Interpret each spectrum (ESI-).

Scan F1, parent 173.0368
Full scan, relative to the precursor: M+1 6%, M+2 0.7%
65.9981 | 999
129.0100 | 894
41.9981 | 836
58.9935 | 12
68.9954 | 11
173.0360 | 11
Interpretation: C6H6FN2O3-; most likely C6H7FN2O3 as [M-H]-. No structure assigned. Likely class: Diazines. tR 110 s. Collision energy 35.
Annotated peaks: 173.0360: C6H6FN2O3- precursor; 129.0100: C4H2FN2O2- (loss of C2H4O); 65.9981: C3NO- (loss of C3H6FNO2); 41.9981: CNO- (loss of C5H6FNO2)
Structure candidates for C6H7FN2O3 [M-H]-, most likely first: 0.13 CC(O)n1cc(F)c(=O)[nH]c1=O (in silico); 0.12 5-fluoro-1-(2-hydroxyethyl)pyrimidine-2,4-dione, O=c1[nH]c(=O)n(CCO)cc1F; 0.03 O=c1[nH]c(OCCO)ncc1F (in silico); 0.72 none of these

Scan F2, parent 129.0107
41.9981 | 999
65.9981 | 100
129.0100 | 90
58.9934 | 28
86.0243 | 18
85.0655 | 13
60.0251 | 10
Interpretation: [M-H]- of C4H3FN2O2: 5-Fluorouracil, O=c1[nH]cc(F)c(=O)[nH]1. tR 111 s. Collision energy 35.
Annotated peaks: 129.0100: C4H2FN2O2- precursor; 65.9981: C3NO- (loss of CH2FNO); 41.9981: CNO- cyanate

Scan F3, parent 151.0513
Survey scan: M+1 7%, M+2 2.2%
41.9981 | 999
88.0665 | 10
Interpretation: C7H7N2O2-; most likely C7H8N2O2 as [M-H]-. No structure assigned. tR 113 s. Collision energy 35.
Annotated peaks: 41.9981: CNO- (loss of C6H7NO)

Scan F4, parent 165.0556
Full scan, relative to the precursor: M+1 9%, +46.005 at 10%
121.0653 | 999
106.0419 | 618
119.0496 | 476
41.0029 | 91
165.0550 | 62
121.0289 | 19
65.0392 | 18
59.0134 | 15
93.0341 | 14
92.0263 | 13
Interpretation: Ion formula C9H9O3-; adduct and structure open. Likely class: Phenylpropanoic acids. tR 116 s. Collision energy 35.
Annotated peaks: 165.0550: C9H9O3- precursor; 121.0653: C8H9O- (loss of CO2); 119.0496: C8H7O- (loss of CH2O2); 106.0419: C7H6O-•; 41.0029: C2HO- (loss of C7H8O2)

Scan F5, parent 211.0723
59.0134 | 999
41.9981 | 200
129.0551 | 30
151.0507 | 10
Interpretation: C9H11N2O4-; most likely C9H12N2O4 as [M-H]-. No structure assigned. tR 116 s. Collision energy 35.
Annotated peaks: 59.0134: C2H3O2- (loss of C7H8N2O2); 41.9981: CNO- (loss of C8H11NO3)
Structure candidates for C9H12N2O4 [M-H]-, most likely first: 0.15 2-(6-methyl-2,4-dioxo-1H-pyrimidin-5-yl)ethyl acetate, CC(=O)OCCc1c(C)[nH]c(=O)[nH]c1=O; 0.85 none of these

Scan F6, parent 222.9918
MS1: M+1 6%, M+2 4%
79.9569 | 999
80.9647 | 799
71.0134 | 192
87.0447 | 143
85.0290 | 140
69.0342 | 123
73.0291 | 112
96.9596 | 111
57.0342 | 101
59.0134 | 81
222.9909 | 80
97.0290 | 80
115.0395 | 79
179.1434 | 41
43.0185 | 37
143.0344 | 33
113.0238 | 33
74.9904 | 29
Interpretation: C6H7O7S-; most likely C6H8O7S as [M-H]-. No structure assigned. tR 122 s. Collision energy 35.
Annotated peaks: 222.9909: C6H7O7S- precursor; 115.0395: C5H7O3- (loss of CO4S); 97.0290: C5H5O2- (loss of CH2O5S); 96.9596: HO4S- (loss of C6H6O3); 87.0447: C4H7O2- (loss of C2O5S); 85.0290: C4H5O2- (loss of C2H2O5S); 80.9647: HO3S- (loss of C6H6O4); 73.0291: C3H5O2- (loss of C3H2O5S); 71.0134: C3H3O2- (loss of C3H4O5S); 69.0342: C4H5O- (loss of C2H2O6S); 59.0134: C2H3O2- (loss of C4H4O5S); 57.0342: C3H5O- (loss of C3H2O6S)

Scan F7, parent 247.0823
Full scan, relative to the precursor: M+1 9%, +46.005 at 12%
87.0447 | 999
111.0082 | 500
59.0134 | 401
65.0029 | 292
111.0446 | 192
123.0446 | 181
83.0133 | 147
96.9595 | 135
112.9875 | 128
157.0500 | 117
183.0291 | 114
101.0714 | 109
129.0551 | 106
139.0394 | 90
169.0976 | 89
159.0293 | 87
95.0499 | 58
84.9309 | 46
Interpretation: C10H15O7-; most likely C10H16O7 as [M-H]-. No structure assigned. Likely class: Carboxylic acids and derivatives. tR 128 s. Collision energy 35.
Annotated peaks: 183.0291: C8H7O5- (loss of C2H8O2); 159.0293: C6H7O5- (loss of C4H8O2); 157.0500: C7H9O4- (loss of C3H6O3); 139.0394: C7H7O3- (loss of C3H8O4); 129.0551: C6H9O3- (loss of C4H6O4); 123.0446: C7H7O2- (loss of C3H8O5); 112.9875: C4HO4- (loss of C6H14O3); 111.0446: C6H7O2- (loss of C4H8O5); 111.0082: C5H3O3- (loss of C5H12O4); 95.0499: C6H7O- (loss of C4H8O6); 87.0447: C4H7O2- (loss of C6H8O5); 83.0133: C4H3O2- (loss of C6H12O5); 65.0029: C4HO- (loss of C6H14O6); 59.0134: C2H3O2- (loss of C8H12O5)
Structure candidates for C10H16O7 [M-H]-, most likely first: 0.49 CCOC(=O)CC(O)(CC(=O)OCC)C(=O)O; 0.19 5-ethoxy-3-ethoxycarbonyl-3-hydroxy-5-oxopentanoic acid, CCOC(=O)CC(O)(CC(=O)O)C(=O)OCC; 0.32 none of these

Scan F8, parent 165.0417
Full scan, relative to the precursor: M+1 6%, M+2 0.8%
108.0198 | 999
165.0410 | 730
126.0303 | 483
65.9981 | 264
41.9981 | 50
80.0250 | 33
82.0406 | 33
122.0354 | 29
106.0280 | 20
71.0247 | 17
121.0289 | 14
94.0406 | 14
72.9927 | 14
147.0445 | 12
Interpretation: Neutral formula C6H6N4O2 ([M-H]-); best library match 1-Methylxanthine, SMILES Cn1c(=O)[nH]c2nc[nH]c2c1=O. Class: Imidazopyrimidines. tR 144 s. Collision energy 35.
Annotated peaks: 165.0410: C6H5N4O2- precursor; 126.0303: C4H4N3O2- (loss of C2HN); 108.0198: C4H2N3O- (loss of C2H3NO); 82.0406: C3H4N3- (loss of C3HNO2); 80.0250: C3H2N3- (loss of C3H3NO2); 71.0247: C2H3N2O- (loss of C4H2N2O); 65.9981: C3NO- (loss of C3H5N3O); 41.9981: CNO- cyanate

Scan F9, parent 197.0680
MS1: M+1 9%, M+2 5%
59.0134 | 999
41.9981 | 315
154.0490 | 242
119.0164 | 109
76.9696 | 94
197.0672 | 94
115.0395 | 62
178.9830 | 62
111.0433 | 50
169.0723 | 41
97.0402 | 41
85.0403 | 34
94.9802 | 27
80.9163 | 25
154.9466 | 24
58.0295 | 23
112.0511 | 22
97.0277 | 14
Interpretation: C7H9N4O3-; most likely C7H10N4O3 as [M-H]-. No structure assigned. tR 147 s. Collision energy 35.
Annotated peaks: 197.0672: C7H9N4O3- precursor; 169.0723: C6H9N4O2- (loss of CO); 154.0490: C5H6N4O2-•; 115.0395: C5H7O3- (loss of C2H2N4); 97.0402: C4H5N2O- (loss of C3H4N2O2); 59.0134: C2H3O2- (loss of C5H6N4O); 41.9981: CNO- (loss of C6H9N3O2)

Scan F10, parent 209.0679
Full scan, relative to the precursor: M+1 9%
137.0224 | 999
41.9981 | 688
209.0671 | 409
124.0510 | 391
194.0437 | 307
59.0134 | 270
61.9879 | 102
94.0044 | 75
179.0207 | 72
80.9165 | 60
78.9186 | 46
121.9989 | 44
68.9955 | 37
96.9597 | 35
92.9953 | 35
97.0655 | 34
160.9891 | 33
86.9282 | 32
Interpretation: Level 3: C8H10N4O3 | [M-H]- | 1,3,7-trimethyluric acid or isomer | Cn1c(=O)c2c([nH]c(=O)n2C)n(C)c1=O. Class: Organoheterocyclic compounds / Imidazopyrimidines. tR 152 s. Collision energy 35.
Annotated peaks: 209.0671: C8H9N4O3- precursor; 194.0437: C7H6N4O3-•; 137.0224: C5H3N3O2-•; 124.0510: C5H6N3O- (loss of C3H3NO2); 121.9989: C4N3O2- (loss of C4H9NO); 94.0044: C3N3O- (loss of C5H9NO2); 41.9981: CNO- (loss of C7H9N3O2)

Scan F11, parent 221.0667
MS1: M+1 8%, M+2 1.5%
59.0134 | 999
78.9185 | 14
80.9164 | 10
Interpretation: Ion formula C8H13O7-; adduct and structure open. tR 154 s. Collision energy 35.
Annotated peaks: 59.0134: C2H3O2- (loss of C6H10O5)
Structure candidates for C7H12O5 [M+HCOO]-, most likely first: 0.25 Glyceryl diacetate, CC(=O)OCC(CO)OC(C)=O; 0.03 [(2R,3S)-1,2-dihydroxy-5-oxopentan-3-yl] acetate, CC(=O)OC(CC=O)C(O)CO; 0.72 none of these

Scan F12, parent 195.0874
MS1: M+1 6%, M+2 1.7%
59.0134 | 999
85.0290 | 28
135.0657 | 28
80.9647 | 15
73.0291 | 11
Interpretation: Ion formula C7H15O6-; adduct and structure open. tR 167 s. Collision energy 35.
Annotated peaks: 59.0134: C2H3O2- (loss of C5H12O4)

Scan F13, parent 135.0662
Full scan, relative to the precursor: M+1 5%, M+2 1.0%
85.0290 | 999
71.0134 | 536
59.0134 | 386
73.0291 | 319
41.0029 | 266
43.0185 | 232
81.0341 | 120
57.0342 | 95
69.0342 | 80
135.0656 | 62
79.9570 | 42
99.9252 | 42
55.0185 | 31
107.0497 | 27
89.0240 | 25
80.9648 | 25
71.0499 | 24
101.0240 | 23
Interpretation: Best ion formula, uncertain: C5H11O4-. Another ion of the same compound would help confirm this. tR 171 s. Collision energy 35.
Annotated peaks: 135.0656: C5H11O4- precursor; 85.0290: C4H5O2- (loss of CH6O2); 81.0341: C5H5O- (loss of 3 H2O); 73.0291: C3H5O2- (loss of C2H6O2); 71.0134: C3H3O2- (loss of C2H8O2); 69.0342: C4H5O- (loss of CH6O3); 59.0134: C2H3O2- (loss of C3H8O2); 57.0342: C3H5O- (loss of C2H6O3); 43.0185: C2H3O- (loss of C3H8O3); 41.0029: C2HO- (loss of C3H10O3)

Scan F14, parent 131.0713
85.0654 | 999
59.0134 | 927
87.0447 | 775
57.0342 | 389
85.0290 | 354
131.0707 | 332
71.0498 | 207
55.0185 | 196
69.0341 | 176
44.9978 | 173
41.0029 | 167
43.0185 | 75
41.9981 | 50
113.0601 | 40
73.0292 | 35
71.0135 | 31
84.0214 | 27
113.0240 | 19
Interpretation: Ion formula C6H11O3-; adduct and structure open. tR 172 s. Collision energy 35.
Annotated peaks: 131.0707: C6H11O3- precursor; 87.0447: C4H7O2- (loss of C2H4O); 85.0654: C5H9O- (loss of CH2O2); 85.0290: C4H5O2- (loss of C2H6O); 71.0498: C4H7O- (loss of C2H4O2); 69.0341: C4H5O- (loss of C2H6O2); 59.0134: C2H3O2- (loss of C4H8O); 57.0342: C3H5O- (loss of C3H6O2); 55.0185: C3H3O- (loss of C3H8O2); 44.9978: CHO2- (loss of C5H10O); 43.0185: C2H3O- (loss of C4H8O2); 41.0029: C2HO- (loss of C4H10O2)

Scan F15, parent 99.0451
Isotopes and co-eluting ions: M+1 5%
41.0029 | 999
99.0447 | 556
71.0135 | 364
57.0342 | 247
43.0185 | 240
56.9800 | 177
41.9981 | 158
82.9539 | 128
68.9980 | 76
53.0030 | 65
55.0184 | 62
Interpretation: Ion formula C5H7O2-; adduct and structure open. tR 177 s. Collision energy 35.
Annotated peaks: 99.0447: C5H7O2- precursor; 71.0135: C3H3O2- (loss of C2H4); 68.9980: C3HO2- (loss of C2H6); 57.0342: C3H5O- (loss of C2H2O); 55.0184: C3H3O- (loss of C2H4O); 53.0030: C3HO- (loss of C2H6O); 43.0185: C2H3O- (loss of C3H4O); 41.0029: C2HO- (loss of C3H6O)

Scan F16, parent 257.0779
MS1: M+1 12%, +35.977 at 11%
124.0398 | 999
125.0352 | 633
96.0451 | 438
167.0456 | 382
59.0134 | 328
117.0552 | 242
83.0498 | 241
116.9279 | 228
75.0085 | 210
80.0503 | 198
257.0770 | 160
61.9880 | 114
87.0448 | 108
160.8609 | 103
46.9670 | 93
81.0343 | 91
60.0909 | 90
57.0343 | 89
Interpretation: Ion formula C10H13N2O6-; adduct and structure open. Likely class: Pyrimidine nucleosides. tR 208 s. Collision energy 35.
Annotated peaks: 257.0770: C10H13N2O6- precursor; 167.0456: C7H7N2O3- (loss of C3H6O3); 125.0352: C5H5N2O2- (loss of C5H8O4); 124.0398: C6H6NO2- (loss of C4H7NO4); 117.0552: C5H9O3- (loss of C5H4N2O3); 96.0451: C5H6NO- (loss of C5H7NO5); 87.0448: C4H7O2- (loss of C6H6N2O4); 83.0498: C5H7O- (loss of C5H6N2O5); 81.0343: C5H5O- (loss of C5H8N2O5); 80.0503: C5H6N- (loss of C5H7NO6); 75.0085: C2H3O3- (loss of C8H10N2O3); 59.0134: C2H3O2- (loss of C8H10N2O4); 57.0343: C3H5O-

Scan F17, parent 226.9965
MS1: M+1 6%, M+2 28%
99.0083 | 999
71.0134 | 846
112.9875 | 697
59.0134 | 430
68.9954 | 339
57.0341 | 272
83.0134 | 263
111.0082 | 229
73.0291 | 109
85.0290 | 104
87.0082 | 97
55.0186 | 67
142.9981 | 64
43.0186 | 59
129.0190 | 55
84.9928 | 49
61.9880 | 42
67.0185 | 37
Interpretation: C6H8ClO7-; most likely C6H8O7 as [M+Cl]-. No structure assigned. Another ion of the same compound would help confirm this. tR 210 s. Collision energy 35.
Annotated peaks: 142.9981: C5H3O5- (loss of CH5ClO2); 129.0190: C5H5O4- (loss of CH3ClO3); 112.9875: C4HO4- (loss of C2H7ClO3); 111.0082: C5H3O3- (loss of CH5ClO4); 99.0083: C4H3O3- (loss of C2H5ClO4); 87.0082: C3H3O3- (loss of C3H5ClO4); 85.0290: C4H5O2- (loss of C2H3ClO5); 84.9928: C3HO3- (loss of C3H7ClO4); 83.0134: C4H3O2- (loss of C2H5ClO5); 73.0291: C3H5O2- (loss of C3H3ClO5); 71.0134: C3H3O2- (loss of C3H5ClO5); 59.0134: C2H3O2- (loss of C4H5ClO5); 57.0341: C3H5O- (loss of C3H3ClO6); 55.0186: C3H3O- (loss of C3H5ClO6); 43.0186: C2H3O- (loss of C4H5ClO6)

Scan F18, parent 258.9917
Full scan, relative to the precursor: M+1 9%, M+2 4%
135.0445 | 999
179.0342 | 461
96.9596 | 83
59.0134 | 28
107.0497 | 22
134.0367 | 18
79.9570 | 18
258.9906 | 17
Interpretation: C9H7O7S-; most likely C9H8O7S as [M-H]-. No structure assigned. Likely class: Cinnamic acids and derivatives. tR 212 s. Collision energy 35.
Annotated peaks: 258.9906: C9H7O7S- precursor; 179.0342: C9H7O4- (loss of SO3); 135.0445: C8H7O2- (loss of CO5S); 96.9596: HO4S- (loss of C9H6O3)
Structure candidates for C9H8O7S [M-H]-, most likely first: 0.12 caffeic acid 3-sulfate, O=C(O)C=Cc1ccc(O)c(OS(=O)(=O)O)c1; 0.11 Caffeic acid 4-O-sulfate, O=C(O)C=Cc1ccc(OS(=O)(=O)O)c(O)c1; 0.77 none of these

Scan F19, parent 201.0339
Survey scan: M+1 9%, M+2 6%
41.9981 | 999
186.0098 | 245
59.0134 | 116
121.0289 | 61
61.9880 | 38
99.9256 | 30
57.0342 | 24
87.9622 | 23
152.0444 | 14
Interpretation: C7H9N2O3S-; most likely C7H10N2O3S as [M-H]-. No structure assigned. tR 213 s. Collision energy 35.
Annotated peaks: 186.0098: C6H6N2O3S-•; 121.0289: C7H5O2- (loss of H4N2OS); 59.0134: C2H3O2- (loss of C5H6N2OS); 41.9981: CNO- (loss of C6H9NO2S)

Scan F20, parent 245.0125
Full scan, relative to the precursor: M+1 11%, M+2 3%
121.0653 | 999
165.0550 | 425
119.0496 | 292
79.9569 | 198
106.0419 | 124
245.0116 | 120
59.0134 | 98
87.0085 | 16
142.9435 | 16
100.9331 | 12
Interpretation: Neutral formula C9H10O6S ([M-H]-); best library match 3-(3-Hydroxyphenyl)propionic acid sulfate, SMILES O=C(O)CCc1cccc(OS(=O)(=O)O)c1. Belongs to Phenylpropanoic acids. tR 229 s. Collision energy 35.
Annotated peaks: 245.0116: C9H9O6S- precursor; 165.0550: C9H9O3- (*Oc1cccc(CCC(=O)O)c1); 121.0653: C8H9O- (loss of CO5S); 119.0496: C8H7O- (loss of CH2O5S); 106.0419: C7H6O-•

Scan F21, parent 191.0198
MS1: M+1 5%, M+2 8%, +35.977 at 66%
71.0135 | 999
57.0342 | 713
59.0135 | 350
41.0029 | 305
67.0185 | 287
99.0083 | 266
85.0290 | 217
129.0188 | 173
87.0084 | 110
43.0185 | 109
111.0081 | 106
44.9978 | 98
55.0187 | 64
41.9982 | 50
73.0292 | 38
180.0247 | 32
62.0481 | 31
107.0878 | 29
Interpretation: C6H7O7-; most likely C6H8O7 as [M-H]-. No structure assigned. tR 234 s. Collision energy 35.
Annotated peaks: 129.0188: C5H5O4- (loss of CH2O3); 111.0081: C5H3O3- (loss of CH4O4); 99.0083: C4H3O3- (loss of C2H4O4); 87.0084: C3H3O3- (loss of C3H4O4); 85.0290: C4H5O2- (loss of C2H2O5); 71.0135: C3H3O2- (loss of C3H4O5); 67.0185: C4H3O- (loss of C2H4O6); 59.0135: C2H3O2- (loss of C4H4O5); 57.0342: C3H5O- (loss of C3H2O6); 55.0187: C3H3O- (loss of C3H4O6); 44.9978: CHO2- (loss of C5H6O5); 43.0185: C2H3O- (loss of C4H4O6); 41.0029: C2HO- (loss of C4H6O6)
Structure candidates for C6H8O7 [M-H]-, most likely first: 0.29 Citric acid, O=C(O)CC(O)(CC(=O)O)C(=O)O; 0.12 3,5,6-trihydroxy-4-oxooxane-2-carboxylic acid, O=C1C(O)C(O)OC(C(=O)O)C1O; 0.10 Isocitric acid, O=C(O)CC(C(=O)O)C(O)C(=O)O; 0.08 Glucaro-1,4-lactone, O=C1OC(C(O)C(=O)O)C(O)C1O; 0.41 none of these

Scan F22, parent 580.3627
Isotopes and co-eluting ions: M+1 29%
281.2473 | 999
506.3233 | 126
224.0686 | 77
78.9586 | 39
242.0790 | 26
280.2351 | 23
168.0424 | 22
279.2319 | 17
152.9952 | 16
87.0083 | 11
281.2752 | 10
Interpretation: C28H55NO9P-; most likely C26H52NO7P as [M+CH3COO]-. No structure assigned. Likely class: Glycerophospholipids. tR 236 s. Collision energy 35.
Annotated peaks: 506.3233: C25H49NO7P- (loss of C3H6O2); 281.2473: C18H33O2-; 224.0686: C7H15NO5P-

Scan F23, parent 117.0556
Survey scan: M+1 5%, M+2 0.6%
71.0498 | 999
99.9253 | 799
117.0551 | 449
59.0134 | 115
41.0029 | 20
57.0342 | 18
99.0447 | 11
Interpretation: Ion formula C5H9O3-; adduct and structure open. tR 240 s. Collision energy 35.
Annotated peaks: 117.0551: C5H9O3- precursor; 71.0498: C4H7O- (loss of CH2O2); 59.0134: C2H3O2- (loss of C3H6O)

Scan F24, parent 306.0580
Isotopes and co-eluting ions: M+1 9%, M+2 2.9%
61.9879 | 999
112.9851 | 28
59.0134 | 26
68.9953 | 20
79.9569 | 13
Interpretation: Precursor ion composition C9H12N3O9-; no structure assigned. tR 252 s. Collision energy 35.

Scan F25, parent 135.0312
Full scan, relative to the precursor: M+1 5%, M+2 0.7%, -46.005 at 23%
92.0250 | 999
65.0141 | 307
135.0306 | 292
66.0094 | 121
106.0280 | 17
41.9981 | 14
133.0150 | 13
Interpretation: Ion formula C5H3N4O-; adduct and structure open. Likely class: Imidazopyrimidines. tR 265 s. Collision energy 35.
Annotated peaks: 135.0306: C5H3N4O- precursor; 92.0250: C4H2N3- (loss of HNCO); 65.0141: C3HN2- (loss of C2H2N2O)

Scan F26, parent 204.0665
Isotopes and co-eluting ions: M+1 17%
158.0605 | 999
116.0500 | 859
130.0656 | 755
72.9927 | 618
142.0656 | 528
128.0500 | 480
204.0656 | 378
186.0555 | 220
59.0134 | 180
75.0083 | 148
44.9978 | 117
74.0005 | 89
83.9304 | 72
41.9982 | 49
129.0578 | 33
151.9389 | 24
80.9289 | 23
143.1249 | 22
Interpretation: [M-H]-, C11H11NO3, O=C(O)C(O)Cc1c[nH]c2ccccc12, Indolelactic acid [level 2]. (Organoheterocyclic compounds > Indoles and derivatives). tR 271 s. Collision energy 35.
Annotated peaks: 204.0656: C11H10NO3- precursor; 186.0555: C11H8NO2- (loss of H2O); 158.0605: C10H8NO- (loss of CH2O2); 142.0656: C10H8N- (loss of CH2O3); 130.0656: C9H8N- (*Cc1c[nH]c2ccccc12); 128.0500: C9H6N- (*Cc1c[nH]c2ccccc12); 116.0500: C8H6N- (*c1c[nH]c2ccccc12); 75.0083: C2H3O3- (loss of C9H7N); 72.9927: C2HO3- (loss of C9H9N); 44.9978: CHO2- (loss of C10H9NO)

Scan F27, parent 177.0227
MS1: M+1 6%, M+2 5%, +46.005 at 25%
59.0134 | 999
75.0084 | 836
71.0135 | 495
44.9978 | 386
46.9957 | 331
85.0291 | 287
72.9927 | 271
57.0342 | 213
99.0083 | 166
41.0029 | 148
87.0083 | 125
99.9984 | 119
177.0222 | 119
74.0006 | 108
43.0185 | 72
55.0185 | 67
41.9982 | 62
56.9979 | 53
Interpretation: C6H9O4S-; most likely C6H10O4S as [M-H]-. No structure assigned. Likely class: Organooxygen compounds. tR 294 s. Collision energy 35.
Annotated peaks: 177.0222: C6H9O4S- precursor; 99.0083: C4H3O3- (loss of C2H6OS); 87.0083: C3H3O3- (loss of C3H6OS); 85.0291: C4H5O2- (loss of C2H4O2S); 75.0084: C2H3O3- (loss of C4H6OS); 72.9927: C2HO3- (loss of C4H8OS); 71.0135: C3H3O2- (loss of C3H6O2S); 59.0134: C2H3O2- (loss of C4H6O2S); 57.0342: C3H5O- (loss of C3H4O3S); 56.9979: C2HO2- (loss of C4H8O2S); 55.0185: C3H3O- (loss of C3H6O3S); 46.9957: CH3S- (loss of C5H6O4); 44.9978: CHO2- (loss of C5H8O2S); 43.0185: C2H3O- (loss of C4H6O3S); 41.0029: C2HO- (loss of C4H8O3S)
Structure candidates for C6H10O4S [M-H]-, most likely first: 0.13 2,3-dihydroxy-5-methylthio-4-pentenoic acid, CSC=CC(O)C(O)C(=O)O; 0.10 CSCC1OC(=O)C(O)C1O (in silico); 0.04 3-hydroxy-5-methylsulfanyloxolane-2-carboxylic acid, CSC1CC(O)C(C(=O)O)O1; 0.73 none of these

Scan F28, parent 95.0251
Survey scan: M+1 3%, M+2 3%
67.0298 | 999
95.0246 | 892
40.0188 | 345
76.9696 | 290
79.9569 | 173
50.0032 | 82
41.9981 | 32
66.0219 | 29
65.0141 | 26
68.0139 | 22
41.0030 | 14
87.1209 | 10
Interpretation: C4H3N2O-; most likely C4H4N2O as [M-H]-. No structure assigned. tR 301 s. Collision energy 35.
Annotated peaks: 95.0246: C4H3N2O- precursor; 67.0298: C3H3N2- (loss of CO); 50.0032: C3N- (loss of CH3NO); 40.0188: C2H2N- (loss of C2HNO)
Structure candidates for C4H4N2O [M-H]-, most likely first: 0.24 1H-imidazole-5-carbaldehyde, O=Cc1cnc[nH]1; 0.03 2-Hydroxypyrazine, O=c1cncc[nH]1; 0.73 none of these

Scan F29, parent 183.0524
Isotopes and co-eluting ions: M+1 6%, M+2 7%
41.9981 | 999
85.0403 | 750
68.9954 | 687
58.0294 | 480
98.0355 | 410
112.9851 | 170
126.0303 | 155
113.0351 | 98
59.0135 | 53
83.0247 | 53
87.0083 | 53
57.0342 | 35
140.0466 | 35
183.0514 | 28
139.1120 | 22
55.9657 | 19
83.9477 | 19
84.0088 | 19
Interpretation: C6H7N4O3-; most likely C6H8N4O3 as [M-H]-. No structure assigned. tR 307 s. Collision energy 35.
Annotated peaks: 183.0514: C6H7N4O3- precursor; 126.0303: C4H4N3O2- (loss of C2H3NO); 113.0351: C4H5N2O2- (loss of C2H2N2O); 98.0355: C3H4N3O- (loss of C3H3NO2); 87.0083: C3H3O3- (loss of C3H4N4); 85.0403: C3H5N2O- (loss of C3H2N2O2); 83.0247: C3H3N2O- (loss of C3H4N2O2); 59.0135: C2H3O2- (loss of C4H4N4O); 58.0294: C2H4NO- (loss of C4H3N3O2); 41.9981: CNO- (loss of C5H7N3O2)

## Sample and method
Organism or sample type: Homo sapiens
MS platform: Thermo Orbitrap Fusion Lumos Tribrid
This injection: method: HILIC negative; clinical group: leukemia, short-term responder to CD19 CAR T therapy; treatment: CD19 CAR T cell therapy; material: bone marrow serum; time: day 28 after CAR T infusion; sample source: Bone marrow serum
Dataset: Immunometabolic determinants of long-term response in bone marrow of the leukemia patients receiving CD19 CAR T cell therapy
